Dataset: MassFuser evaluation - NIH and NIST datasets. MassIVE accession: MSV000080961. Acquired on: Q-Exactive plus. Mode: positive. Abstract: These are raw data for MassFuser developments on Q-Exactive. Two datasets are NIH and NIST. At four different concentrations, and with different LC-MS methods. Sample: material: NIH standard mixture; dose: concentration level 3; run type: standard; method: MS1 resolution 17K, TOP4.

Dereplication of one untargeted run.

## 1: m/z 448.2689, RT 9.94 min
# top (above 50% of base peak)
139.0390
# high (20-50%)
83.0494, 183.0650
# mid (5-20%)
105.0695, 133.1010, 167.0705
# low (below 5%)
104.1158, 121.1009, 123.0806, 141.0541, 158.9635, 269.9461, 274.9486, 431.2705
Likely formula C25H34O6 ([M+NH4]+, ion C25H38NO6+). Confidence 0.95.
Peaks:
  183.0650: C9H11O4+
  167.0705: C9H11O3+
  141.0541: C7H9O3+
  139.0390: C7H7O3+
  133.1010: C10H13+
  123.0806: C8H11O+
  121.1009: C9H13+
  105.0695: C8H9+
  83.0494: C5H7O+

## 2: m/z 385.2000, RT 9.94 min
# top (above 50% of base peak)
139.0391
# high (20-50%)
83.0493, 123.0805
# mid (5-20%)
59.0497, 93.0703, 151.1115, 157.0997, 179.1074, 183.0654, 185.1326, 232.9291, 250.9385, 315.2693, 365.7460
The ion is C23H29O5+. Confidence 1.00.
Candidates, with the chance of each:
  COc1cc(=O)oc(C2(C)OC2C(C)=CC(C)=CC2(C)OC(C)C3(C)OC23)c1C as [M+H-H2O]+ 0.15
  COc1cc(=O)oc(C(C)=CC(C)(O)C(O)C(C)=CC2(C)OC(C)C3(C)OC23)c1C as [M+H-2H2O]+ 0.11
  Norpenicyrone, COc1cc(=O)oc(C(C)(O)C=C(C)C(O)C(C)=CC2(C)OC(C)C3(C)OC23)c1C as [M+H-2H2O]+ 0.10
  COc1cc(=O)oc(C(C)(O)C(O)C(C)=CC(C)=CC2(C)OC(C)C3(C)OC23)c1C as [M+H-2H2O]+ 0.04
  something else 0.60
Peaks:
  185.1326: C14H17+
  183.0654: C9H11O4+
  179.1074: C11H15O2+
  151.1115: C10H15O+
  139.0391: C7H7O3+
  123.0805: C8H11O+
  93.0703: C7H9+
  83.0493: C5H7O+
  59.0497: C3H7O+

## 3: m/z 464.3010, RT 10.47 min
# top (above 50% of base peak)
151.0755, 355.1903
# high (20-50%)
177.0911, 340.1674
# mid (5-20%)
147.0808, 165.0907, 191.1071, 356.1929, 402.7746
Likely formula C26H38O6 ([M+NH4]+, ion C26H42NO6+). Likely class: Dibenzylbutane lignans. Confidence 0.99.
Peaks:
  191.1071: C12H15O2+
  177.0911: C11H13O2+
  165.0907: C10H13O2+
  151.0755: C9H11O2+
  147.0808: C10H11O+

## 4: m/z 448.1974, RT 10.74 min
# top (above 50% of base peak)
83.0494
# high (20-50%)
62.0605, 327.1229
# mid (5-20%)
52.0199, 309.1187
The ion is C23H30NO8+. Likely class: Coumarins and derivatives. Confidence 0.98.
Peaks:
  327.1229: C19H19O5+ (C4H11NO3 lost)
  83.0494: C5H7O+

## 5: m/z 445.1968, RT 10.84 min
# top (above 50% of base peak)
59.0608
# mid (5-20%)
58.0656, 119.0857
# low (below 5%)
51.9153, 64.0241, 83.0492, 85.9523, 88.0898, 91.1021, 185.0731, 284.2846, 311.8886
The ion is C23H29N2O7+. Another ion of the same compound would help confirm this. Confidence 0.96.
Peaks:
  119.0857: C9H11+
  59.0608: C2H7N2+
  58.0656: C3H8N+

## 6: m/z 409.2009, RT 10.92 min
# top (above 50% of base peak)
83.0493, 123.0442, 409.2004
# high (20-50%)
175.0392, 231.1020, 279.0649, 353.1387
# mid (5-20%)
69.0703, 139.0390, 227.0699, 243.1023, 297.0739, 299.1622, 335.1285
[M+H]+ of C25H28O5. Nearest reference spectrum 3-(2,4-dihydroxyphenyl)-7-hydroxy-6,8-bis(3-methylbut-2-enyl)-2,3-dihydrochromen-4-one, CC(C)=CCc1cc2c(c(CC=C(C)C)c1O)OCC(c1ccc(O)cc1O)C2=O; the fit is partial, so an isomer is as likely.
Peaks:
  409.2004: precursor
  353.1387: C21H21O5+ (C4H8 lost)
  335.1285: C21H19O4+ (C4H10O lost)
  279.0649: C17H11O4+ (C8H18O lost)
  243.1023: C15H15O3+ (C10H14O2 lost)
  231.1020: C14H15O3+ (C11H14O2 lost)
  175.0392: C10H7O3+
  139.0390: C7H7O3+
  123.0442: C7H7O2+
  69.0703: C5H9+

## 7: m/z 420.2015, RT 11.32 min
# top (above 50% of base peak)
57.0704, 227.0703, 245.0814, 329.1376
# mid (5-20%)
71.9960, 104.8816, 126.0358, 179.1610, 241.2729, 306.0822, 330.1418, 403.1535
Likely formula C22H26O7 ([M+NH4]+, ion C22H30NO7+). Likely class: Coumarins and derivatives. Confidence 0.98.
Candidates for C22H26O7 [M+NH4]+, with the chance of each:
  CCC(=O)OC1c2c(ccc3ccc(=O)oc23)OC(C)(C)C1OC(=O)C(C)CC 0.30
  CCC(=O)OC1c2c(ccc3ccc(=O)oc23)OC(C)(C)C1OC(=O)CC(C)C (in silico) 0.06
  something else 0.64
Peaks:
  329.1376: C19H21O5+ (C3H9NO2 lost)
  245.0814: C14H13O4+ (C8H17NO3 lost)
  227.0703: C14H11O3+ (C8H19NO4 lost)
  57.0704: C4H9+

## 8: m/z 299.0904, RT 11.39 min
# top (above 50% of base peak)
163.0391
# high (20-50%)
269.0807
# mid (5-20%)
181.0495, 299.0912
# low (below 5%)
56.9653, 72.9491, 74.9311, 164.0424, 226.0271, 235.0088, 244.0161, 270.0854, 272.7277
The ion is C17H15O5+. Confidence 0.97.
Peaks:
  299.0912: precursor
  269.0807: C16H13O4+ (CH2O lost)
  181.0495: C9H9O4+ (C8H6O lost)
  163.0391: C9H7O3+ (C8H8O2 lost)

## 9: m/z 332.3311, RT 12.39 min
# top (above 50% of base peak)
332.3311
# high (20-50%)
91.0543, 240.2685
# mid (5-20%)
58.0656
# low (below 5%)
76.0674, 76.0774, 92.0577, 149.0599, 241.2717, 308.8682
The ion is C23H42N+. Likely class: Benzene and substituted derivatives. Confidence 1.00.
Peaks:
  332.3311: precursor
  240.2685: C16H34N+ (C7H8 lost)
  91.0543: C7H7+
  58.0656: C3H8N+

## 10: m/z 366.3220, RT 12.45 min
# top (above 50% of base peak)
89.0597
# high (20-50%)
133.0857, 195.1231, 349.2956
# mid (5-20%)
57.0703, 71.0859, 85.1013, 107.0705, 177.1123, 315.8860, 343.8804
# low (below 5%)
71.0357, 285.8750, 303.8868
Likely formula C19H40O5 ([M+NH4]+, ion C19H44NO5+). Confidence 0.97.
Candidates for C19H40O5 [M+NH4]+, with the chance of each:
  2-[2-[2-(2-undecoxyethoxy)ethoxy]ethoxy]ethanol, CCCCCCCCCCCOCCOCCOCCOCCO 0.50
  2-[2-[2-[2-(9-methyldecoxy)ethoxy]ethoxy]ethoxy]ethanol, CC(C)CCCCCCCCOCCOCCOCCOCCO 0.04
  something else 0.46
Peaks:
  349.2956: C19H41O5+ (NH3 lost)
  195.1231: C8H19O5+ (C11H25N lost)
  107.0705: C4H11O3+
  85.1013: C6H13+
  71.0859: C5H11+
  57.0703: C4H9+

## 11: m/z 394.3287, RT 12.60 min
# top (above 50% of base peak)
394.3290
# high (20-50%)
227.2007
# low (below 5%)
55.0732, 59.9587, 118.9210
The ion is C22H45NNaO3+. Another ion of the same compound would help confirm this. Confidence 0.92.
Peaks:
  394.3290: precursor
  227.2007: C14H27O2+ (C8H18NNaO lost)

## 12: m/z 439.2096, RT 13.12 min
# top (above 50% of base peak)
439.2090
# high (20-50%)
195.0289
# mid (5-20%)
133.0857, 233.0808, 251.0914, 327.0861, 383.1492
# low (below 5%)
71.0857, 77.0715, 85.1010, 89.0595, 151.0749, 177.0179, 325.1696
Likely formula C26H30O6 ([M+H]+, ion C26H31O6+). Confidence 0.91.
Candidates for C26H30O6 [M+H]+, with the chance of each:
  COc1ccc(C2CC(=O)c3c(O)c(CC=C(C)C)c(O)c(CC=C(C)C)c3O2)cc1O (in silico) 0.17
  COc1cc(C2CC(=O)c3c(O)c(CC=C(C)C)c(O)c(CC=C(C)C)c3O2)ccc1O 0.04
  something else 0.79
Peaks:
  439.2090: precursor
  383.1492: C22H23O6+ (C4H8 lost)
  327.0861: C18H15O6+ (C8H16 lost)
  251.0914: C13H15O5+ (C13H16O lost)
  233.0808: C13H13O4+
  195.0289: C9H7O5+
  177.0179: C9H5O4+
  151.0749: C9H11O2+
  85.1010: C6H13+
  71.0857: C5H11+

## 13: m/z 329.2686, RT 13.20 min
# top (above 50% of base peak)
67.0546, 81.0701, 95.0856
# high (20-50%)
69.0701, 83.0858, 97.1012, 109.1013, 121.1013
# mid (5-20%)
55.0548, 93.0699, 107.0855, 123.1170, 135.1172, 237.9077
Likely formula C19H36O4 ([M+H]+, ion C19H37O4+). Confidence 0.83.
Peaks:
  135.1172: C10H15+ (C9H22O4 lost)
  123.1170: C9H15+
  121.1013: C9H13+
  109.1013: C8H13+
  107.0855: C8H11+
  97.1012: C7H13+
  95.0856: C7H11+
  93.0699: C7H9+
  83.0858: C6H11+
  81.0701: C6H9+
  69.0701: C5H9+
  67.0546: C5H7+
  55.0548: C4H7+

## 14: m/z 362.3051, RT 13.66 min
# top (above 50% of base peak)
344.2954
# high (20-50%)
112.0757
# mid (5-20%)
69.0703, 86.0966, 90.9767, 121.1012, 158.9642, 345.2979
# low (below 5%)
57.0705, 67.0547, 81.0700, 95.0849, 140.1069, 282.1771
The ion is C23H40NO2+. Confidence 1.00.
Peaks:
  344.2954: C23H38NO+ (H2O lost)
  121.1012: C9H13+
  112.0757: C6H10NO+
  86.0966: C5H12N+
  69.0703: C5H9+
  67.0547: C5H7+
  57.0705: C4H9+

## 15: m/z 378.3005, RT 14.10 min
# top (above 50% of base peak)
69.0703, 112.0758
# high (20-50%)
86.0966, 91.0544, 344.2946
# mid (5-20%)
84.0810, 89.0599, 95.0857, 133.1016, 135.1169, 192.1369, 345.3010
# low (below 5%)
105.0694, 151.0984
The ion is C23H40NO3+. Confidence 0.99.
Peaks:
  135.1169: C10H15+
  133.1016: C10H13+
  112.0758: C6H10NO+
  105.0694: C8H9+
  95.0857: C7H11+
  91.0544: C7H7+
  86.0966: C5H12N+
  84.0810: C5H10N+
  69.0703: C5H9+

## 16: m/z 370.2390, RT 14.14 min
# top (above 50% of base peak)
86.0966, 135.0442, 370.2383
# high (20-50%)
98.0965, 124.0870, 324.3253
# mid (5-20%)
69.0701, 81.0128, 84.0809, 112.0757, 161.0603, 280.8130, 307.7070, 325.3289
Likely formula C23H31NO3 ([M+H]+, ion C23H32NO3+). Likely class: Benzodioxoles. Confidence 0.91.
Candidates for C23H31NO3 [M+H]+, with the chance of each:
  O=C(C=CCCCCCCC=Cc1ccc2c(c1)OCO2)N1CCCCC1 0.47
  something else 0.53
Peaks:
  370.2383: precursor
  161.0603: C10H9O2+
  135.0442: C8H7O2+
  112.0757: C6H10NO+
  98.0965: C6H12N+
  86.0966: C5H12N+
  84.0809: C5H10N+
  69.0701: C5H9+

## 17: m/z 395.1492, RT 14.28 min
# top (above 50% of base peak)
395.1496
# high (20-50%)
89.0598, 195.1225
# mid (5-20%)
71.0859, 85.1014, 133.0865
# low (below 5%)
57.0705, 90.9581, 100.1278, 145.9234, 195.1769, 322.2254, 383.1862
Precursor ion composition C23H23O6+; no structure assigned.
Peaks:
  395.1496: precursor
  85.1014: C6H13+
  71.0859: C5H11+
  57.0705: C4H9+

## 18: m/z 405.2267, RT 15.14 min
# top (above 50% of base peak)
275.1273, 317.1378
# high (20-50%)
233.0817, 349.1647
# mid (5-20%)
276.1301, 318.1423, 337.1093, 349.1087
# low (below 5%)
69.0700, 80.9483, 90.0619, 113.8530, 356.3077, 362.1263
Likely formula C23H32O6 ([M+H]+, ion C23H33O6+). Likely class: Benzopyrans. Confidence 0.98.
Candidates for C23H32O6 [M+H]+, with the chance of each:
  CCCC(CC(=O)OC)c1c(O)c(CC=C(C)C)c(O)c2c1OC(C)C(C)C2=O 0.16
  CCCC(CC(=O)OC)c1c2c(c(O)c3c1OC(C)C(C)C3=O)CCC(C)(C)O2 0.08
  something else 0.76
Peaks:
  349.1647: C19H25O6+ (C4H8 lost)
  317.1378: C18H21O5+ (C5H12O lost)
  275.1273: C16H19O4+ (C7H14O2 lost)
  233.0817: C13H13O4+ (C10H20O2 lost)
  69.0700: C5H9+

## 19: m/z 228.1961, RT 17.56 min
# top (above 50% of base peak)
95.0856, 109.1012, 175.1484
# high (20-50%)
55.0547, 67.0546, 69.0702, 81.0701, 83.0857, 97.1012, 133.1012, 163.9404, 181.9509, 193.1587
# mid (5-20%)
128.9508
The ion is C13H26NO2+. Confidence 1.00.
Peaks:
  193.1587: C13H21O+ (H2O + NH3 lost)
  175.1484: C13H19+ (2 H2O + NH3 lost)
  133.1012: C10H13+ (C3H13NO2 lost)
  109.1012: C8H13+ (C5H13NO2 lost)
  97.1012: C7H13+ (C6H13NO2 lost)
  95.0856: C7H11+ (C6H15NO2 lost)
  83.0857: C6H11+ (C7H15NO2 lost)
  81.0701: C6H9+ (C7H17NO2 lost)
  69.0702: C5H9+ (C8H17NO2 lost)
  67.0546: C5H7+ (C8H19NO2 lost)
  55.0547: C4H7+ (C9H19NO2 lost)

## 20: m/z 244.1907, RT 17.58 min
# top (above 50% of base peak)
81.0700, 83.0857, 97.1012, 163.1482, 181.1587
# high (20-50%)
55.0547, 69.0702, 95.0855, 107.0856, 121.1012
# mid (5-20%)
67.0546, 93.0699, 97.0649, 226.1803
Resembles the [M+H]+ spectrum of Brassylic acid (O=C(O)CCCCCCCCCCCC(=O)O, m/z 245.1747); the precursor differs by +HN -O. That gives C13H25NO3 ([M+H]+). Suggests O replaced by NH (such as acid to amide). Treat the relationship as a lead only.
Peaks:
  226.1803: C13H24NO2+ (H2O lost)
  181.1587: C12H21O+ (CH5NO2 lost)
  163.1482: C12H19+ (CH7NO3 lost)
  121.1012: C9H13+ (C4H13NO3 lost)
  107.0856: C8H11+ (C5H15NO3 lost)
  97.1012: C7H13+ (C6H13NO3 lost)
  97.0649: C6H9O+ (C7H17NO2 lost)
  95.0855: C7H11+ (C6H15NO3 lost)
  93.0699: C7H9+ (C6H17NO3 lost)
  83.0857: C6H11+ (C7H15NO3 lost)
  81.0700: C6H9+ (C7H17NO3 lost)
  69.0702: C5H9+ (C8H17NO3 lost)
  67.0546: C5H7+ (C8H19NO3 lost)
  55.0547: C4H7+ (C9H19NO3 lost)

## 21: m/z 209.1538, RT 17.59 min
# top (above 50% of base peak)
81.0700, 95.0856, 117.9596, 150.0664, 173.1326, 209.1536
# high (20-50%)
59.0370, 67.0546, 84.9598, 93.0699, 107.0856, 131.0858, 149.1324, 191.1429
The ion is C13H21O2+. Confidence 1.00.
Peaks:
  209.1536: precursor
  191.1429: C13H19O+ (H2O lost)
  173.1326: C13H17+ (2 H2O lost)
  149.1324: C11H17+ (C2H4O2 lost)
  131.0858: C10H11+ (C3H10O2 lost)
  107.0856: C8H11+ (C5H10O2 lost)
  95.0856: C7H11+ (C6H10O2 lost)
  93.0699: C7H9+ (C6H12O2 lost)
  81.0700: C6H9+ (C7H12O2 lost)
  67.0546: C5H7+ (C8H14O2 lost)
